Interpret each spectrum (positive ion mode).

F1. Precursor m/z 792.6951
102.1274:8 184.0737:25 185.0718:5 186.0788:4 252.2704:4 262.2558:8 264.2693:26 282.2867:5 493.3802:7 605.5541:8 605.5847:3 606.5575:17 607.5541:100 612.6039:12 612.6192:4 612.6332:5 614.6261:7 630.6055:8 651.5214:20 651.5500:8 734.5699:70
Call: Unassigned. Observed at 8.9 min.

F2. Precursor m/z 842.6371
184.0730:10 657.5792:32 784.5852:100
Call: No confident match or formula. Observed at 6.6 min.

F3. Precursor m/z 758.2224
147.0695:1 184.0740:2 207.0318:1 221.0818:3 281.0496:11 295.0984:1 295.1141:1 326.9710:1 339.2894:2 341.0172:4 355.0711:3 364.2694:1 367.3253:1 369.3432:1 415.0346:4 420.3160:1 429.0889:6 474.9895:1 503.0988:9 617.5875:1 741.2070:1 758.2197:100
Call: No confident match or formula. Observed at 8.6 min.

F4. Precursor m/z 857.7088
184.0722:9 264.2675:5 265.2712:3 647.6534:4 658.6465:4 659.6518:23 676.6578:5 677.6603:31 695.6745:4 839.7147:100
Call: No annotation. Observed at 8.7 min.

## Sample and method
Source: Mus musculus
Sample metadata: time: 24 weeks of age; material: sciatic nerve; strain: C57BL/6; treatment: high-fat diet, diet reversed to control
Title: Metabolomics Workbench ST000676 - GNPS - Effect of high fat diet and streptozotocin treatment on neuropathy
